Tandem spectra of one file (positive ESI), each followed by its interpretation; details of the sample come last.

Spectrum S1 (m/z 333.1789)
- DOMINANT: 273.1216 [C15H17N2O3+]
- INTERMEDIATE: 227.1184 [C14H15N2O+] / 245.1267 [C14H17N2O2+] / 274.1274 / 291.1337 [C15H19N2O4+]
- MINOR: 186.1171 / 214.1096 / 228.1216 / 241.0955 / 255.1141 [C15H15N2O2+] / 292.1354 / 315.1710 [C18H23N2O3+]
Assignment: Likely formula C18H24N2O4 ([M+H]+, ion C18H25N2O4+). (p = 0.95). Elutes at 3.4 min.

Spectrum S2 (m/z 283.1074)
- DOMINANT: 198.0765 / 212.0967 / 213.1034 [C13H13N2O+] / 225.0651 [C13H9N2O2+] / 226.0745 / 241.0948 [C14H13N2O2+]
- INTERMEDIATE: 170.0843 / 183.0932 [C12H11N2+] / 185.1059 [C12H13N2+] / 197.0718 [C12H9N2O+] / 209.1094 / 210.0969 / 211.0869 [C13H11N2O+] / 227.0791 / 227.1166 [C14H15N2O+] / 229.0980 [C13H13N2O2+] / 240.0865 / 255.1096
Assignment: Ion formula C16H15N2O3+; adduct and structure open. (p = 0.94). Elutes at 3.7 min.

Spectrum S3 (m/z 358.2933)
- DOMINANT: 299.2211 [C17H31O4+] / 358.2913 [C20H40NO4+ (precursor)]
- INTERMEDIATE: 144.0998 / 197.1900 [C13H25O+] / 215.2022 [C13H27O2+] / 300.2271
- MINOR: 107.0868 [C8H11+] / 123.1124 / 129.0787 / 145.0945 / 179.1743 / 195.1771 / 198.1924 / 213.1873 / 285.1317 / 299.1624 / 301.2054 / 327.1275
Assignment: Ion formula C20H40NO4+; adduct and structure open. (p = 0.93). Elutes at 5.2 min.

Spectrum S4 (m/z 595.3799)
- DOMINANT: 595.3777 [C31H56NaO9+ (precursor)]
- INTERMEDIATE: 184.0690
- MINOR: 105.0632 / 133.1020 [C10H13+] / 184.0352 / 294.0744 / 301.1448 [C18H21O4+] / 302.1510 / 455.3259 / 456.3506 / 558.2482 / 575.2859
Assignment: Ion formula C31H56NaO9+; adduct and structure open. Likely class: Benzene and substituted derivatives. Another ion of the same compound would help confirm this. (p = 0.98). Elutes at 6.5 min.

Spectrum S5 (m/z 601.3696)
- DOMINANT: 199.0198 [C6H8NaO6+] / 217.0311 [C6H10NaO7+]
- INTERMEDIATE: 367.3316
- MINOR: 159.1191 / 181.0090 [C6H6NaO5+] / 184.0718 / 200.0237 / 218.0307 / 368.3370 / 385.3519
Assignment: Likely formula C33H54O8 ([M+Na]+, ion C33H54NaO8+). Likely class: Steroids and steroid derivatives. (p = 0.90). Elutes at 6.6 min.

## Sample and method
Source given for the study: animalia
Instrument: maXis
Preparation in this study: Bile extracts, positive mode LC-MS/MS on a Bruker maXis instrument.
Method: positive mode LC-MS/MS, maXis
Material: bile
Project: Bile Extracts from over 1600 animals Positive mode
Keywords: Bile Acids, Animals, Bile Salts
Repository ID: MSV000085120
